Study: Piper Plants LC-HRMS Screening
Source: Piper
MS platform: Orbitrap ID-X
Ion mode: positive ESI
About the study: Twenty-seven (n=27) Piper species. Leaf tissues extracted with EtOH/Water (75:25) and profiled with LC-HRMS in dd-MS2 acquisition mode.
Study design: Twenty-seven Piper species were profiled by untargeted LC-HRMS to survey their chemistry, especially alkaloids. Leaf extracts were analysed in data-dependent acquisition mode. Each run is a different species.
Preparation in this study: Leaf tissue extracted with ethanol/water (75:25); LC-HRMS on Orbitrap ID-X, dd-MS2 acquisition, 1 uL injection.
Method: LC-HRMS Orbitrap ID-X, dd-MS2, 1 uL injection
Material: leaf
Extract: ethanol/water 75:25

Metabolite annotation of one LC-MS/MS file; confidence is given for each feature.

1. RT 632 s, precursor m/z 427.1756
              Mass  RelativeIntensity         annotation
          165.0550                  7          C9H9O3+
          253.0854                  8        C16H13O3+
          254.0942                  6
          263.1066                 13        C18H15O2+
          264.1139                  6
          281.0815                 10        C17H13O4+
          283.0977                  6
          284.1047                  6
          290.0937                  7
          291.1018                 13        C19H15O3+
          292.1089                  6
          293.0813                 13        C18H13O4+
          293.1180                  8
          295.0963                  7        C18H15O4+
          295.1331                 14        C19H19O3+
          296.1046                 10
          297.0756                 18        C17H13O5+
          302.0785                  6
          307.0969                  8        C19H15O4+
          308.1054                  7
          309.0754                  6        C18H13O5+
          311.0919                 13        C18H15O5+
          312.0996                100       C18H16O5+•
          313.1072                 10        C18H17O5+
          315.0866                 35        C17H15O6+
          321.1120                 12        C20H17O4+
          322.1197                 19       C20H18O4+•
          323.1279                 20        C20H19O4+
          324.0991                  6
          325.1073                 10        C19H17O5+
          329.1019                 13 C18H17O6+ (C6H10O lost)
          337.1440                  6 C21H21O4+ (C3H6O3 lost)
          338.1146                 20       C20H18O5+•
          344.1256                 35       C19H20O6+•
          353.1389                 13 C21H21O5+ (C3H6O2 lost)
          354.1450                  9
Which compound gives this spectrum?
Ion C24H27O7+, likely [M+H]+ of C24H26O7; structure open.
Ranked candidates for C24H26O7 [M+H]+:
- COc1ccc(OC)c(C=C2Oc3c(ccc(OCC(=O)OC(C)(C)C)c3C)C2=O)c1 (5%)
- COc1cccc(C=C2Oc3c(ccc(OCC(=O)OC(C)(C)C)c3C)C2=O)c1OC (3%)
- COc1ccc(C=C2Oc3c(ccc(OCC(=O)OC(C)(C)C)c3C)C2=O)cc1OC (3%)
- not listed (89%)

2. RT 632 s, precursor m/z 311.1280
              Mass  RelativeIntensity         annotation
          121.0647                  5           C8H9O+
          135.0441                 42          C8H7O2+
          145.0648                  4          C10H9O+
          147.0805                 16         C10H11O+
          149.0598                 16          C9H9O2+
          151.0753                  5         C9H11O2+
          159.0805                 24         C11H11O+
          165.0546                 10          C9H9O3+
          165.0702                  9           C13H9+
          174.0678                 33       C11H10O2+•
          175.0758                  8        C11H11O2+
          182.0728                  6
          189.0912                100        C12H13O2+
          193.0648                  8          C14H9O+
          206.0728                  6
          210.0678                  7
          218.0732                  6
          221.0592                  6 C15H9O2+ (C4H10O2 lost)
          221.0966                 91 C16H13O+ (C3H6O3 lost)
          223.1133                  5
          234.0682                 11       C16H10O2+•
          238.0631                  6
          239.1062                  6 C16H15O2+ (C3H4O2 lost)
          240.0782                  7
          248.0836                  6
          249.0916                 51 C17H13O2+ (C2H6O2 lost)
          251.0708                  6 C16H11O3+ (C3H8O lost)
          253.1222                  5 C17H17O2+ (C2H2O2 lost)
          255.1021                  6 C16H15O3+ (C3H4O lost)
          266.0945                  5
          268.0737                 10
          279.0657                 10
          279.1024                 45
          280.1106                 10
          281.1181                  7
          311.1293                 10 C19H19O4+ (precursor)
What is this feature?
Composition C19H19O4+; not identified further.

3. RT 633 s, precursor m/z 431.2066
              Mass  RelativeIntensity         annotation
           85.0284                 10          C4H5O2+
           93.0699                 15            C7H9+
           95.0856                 13           C7H11+
          133.0649                 19           C9H9O+
          137.0963                 31          C9H13O+
          147.0443                 30          C9H7O2+
          151.0756                 30         C9H11O2+
          161.0599                 11         C10H9O2+
          163.0392                 12          C9H7O3+
          165.0914                 53        C10H13O2+
          177.0916                 13        C11H13O2+
          178.0991                  9
          179.0707                 40        C10H11O3+
          181.0863                 41        C10H13O3+
          183.0656                 35         C9H11O4+
          189.0914                 18        C12H13O2+
          193.0862                 27        C11H13O3+
          196.0731                 16       C10H12O4+•
          203.1070                 11        C13H15O2+
          211.0969                 77        C11H15O4+
          219.1022                 12        C13H15O3+
          221.1178                 23        C13H17O3+
          235.0971                 20        C13H15O4+
          239.1073                  8        C16H15O2+
          245.1178                  7        C15H17O3+
          248.1202                 10
          255.1021                 19        C16H15O3+
          255.1382                 10        C17H19O2+
          261.1126                100        C15H17O4+
          269.1181                  9
          279.1388                 11
          281.1181                  8
          283.0971                  8        C17H15O4+
          287.1651                 11
          297.1125                  9        C18H17O4+
          298.1206                 15       C18H18O4+•
Identity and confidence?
Ion C24H31O7+, likely [M+H]+ of C24H30O7; structure open.
Ranked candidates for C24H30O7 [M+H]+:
- Piperkadsin b, C=CCC1(C(C)C(OC(C)=O)c2ccc(OC)c(OC)c2)C=C(OC)C(OC)=CC1=O (5%)
- C=CCC1=CC(OC)(C(C)C(OC(C)=O)c2ccc(OC)c(OC)c2)C(OC)=CC1=O (4%)
- Penidicitrinin A, COC12OC(C)C(C)C1=C(C)C(=O)C1Cc3c(O)c4c(c(C)c3OC12O)C(C)C(C)O4 (4%)
- not listed (87%)

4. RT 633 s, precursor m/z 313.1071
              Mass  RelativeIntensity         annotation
          111.0438                 48          C6H7O2+
          125.0594                 23          C7H9O2+
          135.0437                 16          C8H7O2+
          145.0646                 48          C10H9O+
          149.0233                 14          C8H5O3+
          165.0698                 13           C13H9+
          167.0854                 44          C13H11+
          173.0597                 24         C11H9O2+
          179.0854                 28          C14H11+
          181.0648                 12          C13H9O+
          184.0883                 14        C13H12O+•
          195.0803                100         C14H11O+
          196.0881                 16        C14H12O+•
          197.0597                 18         C13H9O2+
          199.0752                 12        C13H11O2+
          210.0676                 27       C14H10O2+•
          211.0752                 33        C14H11O2+
          212.0830                 29       C14H12O2+•
          222.0676                 27       C15H10O2+•
          223.0754                 54 C15H11O2+ (C3H6O3 lost)
          224.0834                 12       C15H12O2+•
          227.1072                 23 C15H15O2+ (C3H2O3 lost)
          238.0625                 78       C15H10O3+•
          239.0702                 80 C15H11O3+ (C3H6O2 lost)
          240.0780                 14       C15H12O3+•
          242.0942                 13       C15H14O3+•
          251.0704                 13 C16H11O3+ (C2H6O2 lost)
          253.0858                 83 C16H13O3+ (C2H4O2 lost)
          254.0937                 22       C16H14O3+•
          255.0652                 80 C15H11O4+ (C3H6O lost)
          255.1001                 12
          270.0887                 37       C16H14O4+•
          281.0808                 20 C17H13O4+ (CH4O lost)
          285.1123                 20 C17H17O4+ (CO lost)
          298.0838                 18       C17H14O5+•
          313.1069                 23 C18H17O5+ (precursor)
Best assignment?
Composition C18H17O5+; not identified further. May be an in-source fragment.

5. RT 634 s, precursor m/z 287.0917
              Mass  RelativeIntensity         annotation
          169.0649                 32          C12H9O+
          184.0522                  2
          186.0673                  2
          195.0443                  4
          197.0389                  2
          197.0599                 50 C13H9O2+ (C3H6O3 lost)
          211.0751                  3
          212.0473                 30        C13H8O3+•
          214.0627                  5
          215.0706                  6 C13H11O3+ (C3H4O2 lost)
          225.0552                 56 C14H9O3+ (C2H6O2 lost)
          227.0709                100 C14H11O3+ (C2H4O2 lost)
          229.0866                 14 C14H13O3+ (C2H2O2 lost)
          231.1014                  3
          240.0423                 25        C14H8O4+•
          242.0580                  7
          255.0657                 54 C15H11O4+ (CH4O lost)
          256.0747                  2
          257.0817                  8
Which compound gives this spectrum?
Composition C16H15O5+; not identified further.

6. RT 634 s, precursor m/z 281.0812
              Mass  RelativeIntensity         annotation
           57.0334                  7           C3H5O+
           72.9580                  3
          152.0619                 19          C12H8+•
          153.0703                  3
          163.0542                 32           C13H7+
          165.0698                 26           C13H9+
          167.0855                  8          C13H11+
          177.0693                  3
          179.0855                  7          C14H11+
          180.0570                 33         C13H8O+•
          191.0491                100
          193.0651                 11 C14H9O+ (C3H4O3 lost)
          195.0802                 28 C14H11O+ (C3H2O3 lost)
          196.0515                  5
          208.0519                 18        C14H8O2+•
          209.0587                  3
          210.0677                 32       C14H10O2+•
          219.0445                 12
          221.0600                 34 C15H9O2+ (C2H4O2 lost)
          222.0673                 10
          223.0753                 10 C15H11O2+ (C2H2O2 lost)
          236.0479                  8
          236.1378                  3
          238.0626                 43       C15H10O3+•
          239.0716                  3
          249.0546                 43 C16H9O3+ (CH4O lost)
          251.0708                  3
          253.0850                  4 C16H13O3+ (CO lost)
          266.0580                 11       C16H10O4+•
          267.7351                  2
          281.0828                  4 C17H13O4+ (precursor)
Identity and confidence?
Composition C17H13O4+; not identified further.

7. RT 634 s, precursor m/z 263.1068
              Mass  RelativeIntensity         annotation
           55.0179                  3
           91.0543                  4
           93.0702                  2
          135.0441                  4          C8H7O2+
          141.0703                  5           C11H9+
          165.0688                  5 C13H9+ (C5H6O2 lost)
          178.0771                  3
          179.0855                  3
          189.0704                  4 C15H9+ (C3H6O2 lost)
          190.0777                 33         C15H10+•
          191.0833                  3
          192.0937                  6
          203.0855                  9 C16H11+ (C2H4O2 lost)
          204.0936                  3
          205.1013                100 C16H13+ (C2H2O2 lost)
          215.0855                 10 C17H11+ (CH4O2 lost)
          218.0731                 14        C16H10O+•
          222.0673                  6
          233.0965                 48 C17H13O+ (CH2O lost)
          248.0831                  9
          263.1068                 16 C18H15O2+ (precursor)
Which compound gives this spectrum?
Composition C18H15O2+; not identified further. Class: Naphthalenes. May be an in-source fragment.

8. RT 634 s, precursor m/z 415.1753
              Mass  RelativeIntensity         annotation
          133.0648                 19           C9H9O+
          135.0441                 94          C8H7O2+
          147.0441                 25          C9H7O2+
          149.0233                 22          C8H5O3+
          149.0597                 42          C9H9O2+
          158.0725                 18        C11H10O+•
          161.0597                 20         C10H9O2+
          161.0961                 45         C11H13O+
          162.0312                 34         C9H6O3+•
          165.0547                 39          C9H9O3+
          165.0910                 30        C10H13O2+
          173.0598                 49         C11H9O2+
          173.0962                 25         C12H13O+
          179.0702                 37        C10H11O3+
          183.0651                 23         C9H11O4+
          183.0810                 20         C13H11O+
          187.0755                 19        C12H11O2+
          195.0648                 18        C10H11O4+
          201.0909                 20        C13H13O2+
          205.1013                 52          C16H13+
          211.0965                 88        C11H15O4+
          223.0756                 27        C15H11O2+
          233.0961                 79         C17H13O+
          239.0703                 33        C15H11O3+
          249.0546                 62
          253.0859                 52        C16H13O3+
          254.0937                 26       C16H14O3+•
          261.0910                 21
          263.1066                 55        C18H15O2+
          265.1222                 18        C18H17O2+
          267.0651                 57        C16H11O4+
          281.0809                 85        C17H13O4+
          282.0883                100       C17H14O4+•
          313.1069                 54        C18H17O5+
          314.1147                 30       C18H18O5+•
          323.1272                 22 C20H19O4+ (C3H8O3 lost)
What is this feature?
Ion formula probably C23H27O7+.

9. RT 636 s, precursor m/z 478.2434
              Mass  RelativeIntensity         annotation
          133.0648                  6           C9H9O+
          137.0961                  4          C9H13O+
          147.0441                 13          C9H7O2+
          149.0961                  4
          161.0597                  7         C10H9O2+
          163.0390                  8          C9H7O3+
          165.0911                 28        C10H13O2+
          173.0963                  4         C12H13O+
          179.0704                 31        C10H11O3+
          181.0860                 11        C10H13O3+
          183.0653                 17         C9H11O4+
          188.0832                  6
          193.0860                 38        C11H13O3+
          195.0652                  7        C10H11O4+
          195.1014                  4        C11H15O3+
          196.0731                  7
          201.0910                  5        C13H13O2+
          204.0782                  6
          207.1017                  4        C12H15O3+
          208.1096                  5
          209.1173                 19        C12H17O3+
          211.0966                100        C11H15O4+
          219.1018                 17        C13H15O3+
          220.1097                  5
          233.1176                  7        C14H17O3+
          235.0968                  7        C13H15O4+
          249.1124                  5        C14H17O4+
          251.1280                 28        C14H19O4+
          278.1303                  6
          291.1231                 12        C16H19O5+
          300.1359                  5
          309.1487                  7
          328.1302                  8
          337.1433                  5
          341.1748                  5        C21H25O4+
          369.1695                 12        C22H25O5+
Annotation?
Ion C25H36NO8+, likely [M+NH4]+ of C25H32O8; structure open.

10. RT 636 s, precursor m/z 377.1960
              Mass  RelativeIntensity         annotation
           79.0539                  4            C6H7+
           91.0539                  5            C7H7+
          105.0333                  5           C7H5O+
          109.0645                 10           C7H9O+
          115.0540                  5            C9H7+
          117.0695                 43            C9H9+
          119.0852                 15           C9H11+
          135.0802                  5          C9H11O+
          137.0959                  9          C9H13O+
          145.0646                 11          C10H9O+
          149.0959                100         C10H13O+
          169.0859                  5         C9H13O3+
          177.0910                 15        C11H13O2+
          181.0858                 13        C10H13O3+
          181.1222                 10        C11H17O2+
          182.0935                  5
          195.1015                  6        C11H15O3+
          204.0781                  4
          209.1172                  9        C12H17O3+
          211.0964                  6        C11H15O4+
          219.1017                 21        C13H15O3+
          239.1069                 11
          243.1017                  6        C15H15O3+
          244.1100                  5
          245.1174                  5        C15H17O3+
          254.1302                 34       C17H18O2+•
          255.1015                  5
          255.1380                  5        C17H19O2+
          261.1122                  9        C15H17O4+
          262.1200                  5
          270.1255                  6
          271.1335                  7        C17H19O3+
          275.1283                 11        C16H19O4+
          276.1361                  9
          285.1491                 15 C18H21O3+ (C3H8O3 lost)
          317.1749                 15 C19H25O4+ (C2H4O2 lost)
What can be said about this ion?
Ion formula probably C21H29O6+.

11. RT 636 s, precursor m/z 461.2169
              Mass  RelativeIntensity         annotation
           73.0648                 14           C4H9O+
          133.0649                  8           C9H9O+
          137.0597                  7          C8H9O2+
          147.0441                 24          C9H7O2+
          151.0753                  8         C9H11O2+
          159.0806                  7         C11H11O+
          161.0598                  7         C10H9O2+
          163.0391                  9          C9H7O3+
          165.0912                 34        C10H13O2+
          177.0913                  7        C11H13O2+
          179.0705                 31        C10H11O3+
          181.0861                 21        C10H13O3+
          183.0654                 23         C9H11O4+
          188.0833                 43       C12H12O2+•
          189.0912                  8        C12H13O2+
          190.0990                  7
          193.0860                 27        C11H13O3+
          195.0653                  7        C10H11O4+
          195.1016                  9        C11H15O3+
          196.0730                 15       C10H12O4+•
          201.0909                  7        C13H13O2+
          204.0783                 31       C12H12O3+•
          205.0862                  7        C12H13O3+
          209.0810                  7        C11H13O4+
          209.1174                 16        C12H17O3+
          211.0967                100        C11H15O4+
          219.1019                 57        C13H15O3+
          220.1098                 27       C13H16O3+•
          236.1047                  6
          251.1281                 62        C14H19O4+
          278.1305                 10       C19H18O2+•
          285.1129                  9        C17H17O4+
          291.1234                 13        C16H19O5+
          309.1489                  9        C20H21O3+
          313.1074                 10        C18H17O5+
          328.1305                  8
What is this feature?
Ion C25H33O8+, likely [M+H]+ of C25H32O8; structure open.

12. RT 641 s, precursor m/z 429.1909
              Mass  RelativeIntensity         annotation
          105.0698                  2
          121.0646                  2
          135.0804                 11          C9H11O+
          139.0755                  5         C8H11O2+
          151.0754                  7         C9H11O2+
          154.0624                 10        C8H10O3+•
          163.0754                 36        C10H11O2+
          164.0836                  3
          165.0547                  4
          167.0704                 54         C9H11O3+
          177.0912                  7        C11H13O2+
          179.0704                 56        C10H11O3+
          180.0783                  6
          187.0755                  3
          191.1067                  4
          195.1016                100        C11H15O3+
          219.1020                  7        C13H15O3+
          296.1050                  4
          322.1201                  4
What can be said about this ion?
Ion formula probably C24H29O7+.

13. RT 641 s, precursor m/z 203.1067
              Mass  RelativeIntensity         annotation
           55.0542                 19            C4H7+
           57.0699                  5            C4H9+
           67.0542                 29            C5H7+
           69.0698                 18            C5H9+
           79.0541                 25            C6H7+
           81.0698                 39            C6H9+
           91.0541                 33            C7H7+
           93.0699                 37            C7H9+
           95.0855                 50           C7H11+
          102.9535                  4
          105.0698                100 C8H9+ (C5H6O2 lost)
          107.0855                 28 C8H11+ (C5H4O2 lost)
          109.1013                 25
          115.0542                 10 C9H7+ (C4H8O2 lost)
          117.0700                 12 C9H9+ (C4H6O2 lost)
          119.0856                 57 C9H11+ (C4H4O2 lost)
          121.1013                 30 C9H13+ (C4H2O2 lost)
          128.0622                 20          C10H8+•
          131.0863                  5 C10H11+ (C3H4O2 lost)
          132.0570                  7
          133.1012                 27 C10H13+ (C3H2O2 lost)
          142.0780                  4
          143.0858                 68 C11H11+ (C2H4O2 lost)
          145.0650                 12 C10H9O+ (C3H6O lost)
          145.1014                 14 C11H13+ (C2H2O2 lost)
          147.0805                  7 C10H11O+ (C3H4O lost)
          147.1171                 54 C11H15+ (C2O2 lost)
          159.1177                  4
          160.0883                 10        C11H12O+•
          160.1249                  4
          161.1322                  6
          171.0811                  6 C12H11O+ (CH4O lost)
          172.0883                  8
          173.0602                 14 C11H9O2+ (C2H6 lost)
          188.0838                 42       C12H12O2+•
          203.1069                  9 C13H15O2+ (precursor)
What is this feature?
Composition C13H15O2+; not identified further.

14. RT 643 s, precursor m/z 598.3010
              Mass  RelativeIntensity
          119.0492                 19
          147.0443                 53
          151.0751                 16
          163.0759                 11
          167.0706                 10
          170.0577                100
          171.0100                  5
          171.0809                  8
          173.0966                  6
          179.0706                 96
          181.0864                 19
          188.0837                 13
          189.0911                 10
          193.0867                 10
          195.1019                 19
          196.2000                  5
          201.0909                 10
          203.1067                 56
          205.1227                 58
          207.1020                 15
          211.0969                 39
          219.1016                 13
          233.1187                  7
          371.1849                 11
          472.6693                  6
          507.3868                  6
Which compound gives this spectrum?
Unassigned.

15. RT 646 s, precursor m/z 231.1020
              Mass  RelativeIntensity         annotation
           58.0651                  3
           91.0541                  5            C7H7+
          105.0697                 14            C8H9+
          115.0542                  2
          116.0705                 12
          117.0699                 11            C9H9+
          128.0622                 10
          129.0700                  6           C10H9+
          130.0778                 25         C10H10+•
          141.0706                  3
          142.0778                  2
          143.0857                 46 C11H11+ (C3H4O3 lost)
          145.0649                  3
          145.1013                 69 C11H13+ (C3H2O3 lost)
          153.0705                  3
          155.0855                 16 C12H11+ (C2H4O3 lost)
          158.0727                 66        C11H10O+•
          159.0808                  3
          171.0804                 14 C12H11O+ (C2H4O2 lost)
          173.0964                100 C12H13O+ (C2H2O2 lost)
          185.0606                  2
          186.0676                  9
          200.0836                 17       C13H12O2+•
          201.0577                  3
          201.0913                 45 C13H13O2+ (CH2O lost)
          216.0787                 18       C13H12O3+•
          225.2071                  2
          231.1025                  5 C14H15O3+ (precursor)
Annotation?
Composition C14H15O3+; not identified further.

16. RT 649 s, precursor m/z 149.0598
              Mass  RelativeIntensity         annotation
           53.0384                  3
           55.0178                  3
           65.0385                 35 C5H5+ (C4H4O2 lost)
           68.9970                  3
           78.0463                  3
           79.0542                  3
           91.0541                100 C7H7+ (C2H2O2 lost)
           93.0330                  3
           93.0699                  6 C7H9+ (C2O2 lost)
           95.0490                 19 C6H7O+ (C3H2O lost)
          103.0540                  9 C8H7+ (CH2O2 lost)
          105.0703                  2
          111.0439                  5 C6H7O2+ (C3H2 lost)
          119.0492                 10 C8H7O+ (CH2O lost)
          121.0285                  6 C7H5O2+ (C2H4 lost)
          121.0646                 10 C8H9O+ (CO lost)
          134.0318                  3
          149.0599                  3 C9H9O2+ (precursor)
What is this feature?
Composition C9H9O2+; not identified further.

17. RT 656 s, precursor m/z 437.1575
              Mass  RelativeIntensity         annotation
          117.0698                  4
          133.0648                  9           C9H9O+
          135.0441                 10          C8H7O2+
          149.0597                  3
          150.0675                  3
          161.0598                 19         C10H9O2+
          162.0675                  5
          165.0548                 45          C9H9O3+
          165.0911                 19        C10H13O2+
          175.0755                  2
          178.0625                  2
          193.0860                100        C11H13O3+
          205.1225                  4        C13H17O2+
          209.1176                  2
          210.1211                  2
          253.0862                  3
          254.0940                  4
          286.1202                  3
          295.1333                  8        C19H19O3+
          299.0917                  5        C17H15O5+
          314.1149                 63       C18H18O5+•
          327.1589                 21        C20H23O4+
Annotation?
Ion C23H26NaO7+, likely [M+Na]+ of C23H26O7; structure open.
Ranked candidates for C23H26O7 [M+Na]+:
- C=CCc1cc(OC)c(OC(C)C(OC(C)=O)c2ccc3c(c2)OCO3)c(OC)c1 (50%)
- not listed (50%)

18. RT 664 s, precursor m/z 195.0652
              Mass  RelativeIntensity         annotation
           65.0383                 29            C5H5+
           67.0540                 14            C5H7+
           68.9968                 48           C3HO2+
           71.9399                 14
           77.0384                 18            C6H5+
           79.0540                 96            C6H7+
           81.0696                 14            C6H9+
           89.0382                  7            C7H5+
           91.0540                 28            C7H7+
           93.0332                 24           C6H5O+
           94.0410                  6
           95.0489                 69           C6H7O+
          103.0540                 33 C8H7+ (C2H4O4 lost)
          105.0332                  7 C7H5O+ (C3H6O3 lost)
          105.0696                 50 C8H9+ (C2H2O4 lost)
          106.0410                 10          C7H6O+•
          107.0489                100 C7H7O+ (C3H4O3 lost)
          109.0646                 30 C7H9O+ (C3H2O3 lost)
          121.0284                 10 C7H5O2+ (C3H6O2 lost)
          121.0644                  9 C8H9O+ (C2H2O3 lost)
          124.0516                 10
          130.9632                  8
          135.0440                 45 C8H7O2+ (C2H4O2 lost)
          135.0804                 32
          137.0598                  8 C8H9O2+ (C2H2O2 lost)
          139.0389                 12 C7H7O3+ (C3H4O lost)
          139.0754                 29 C8H11O2+ (C2O2 lost)
          149.0597                 10 C9H9O2+ (CH2O2 lost)
          152.0466                 10
          154.0624                 14        C8H10O3+•
          163.0390                 34 C9H7O3+ (CH4O lost)
          164.0832                  6
          167.0702                  8 C9H11O3+ (CO lost)
          179.0341                 51 C9H7O4+ (CH4 lost)
          180.0419                 94         C9H8O4+•
          195.0654                 23 C10H11O4+ (precursor)
What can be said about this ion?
Composition C10H11O4+; not identified further.
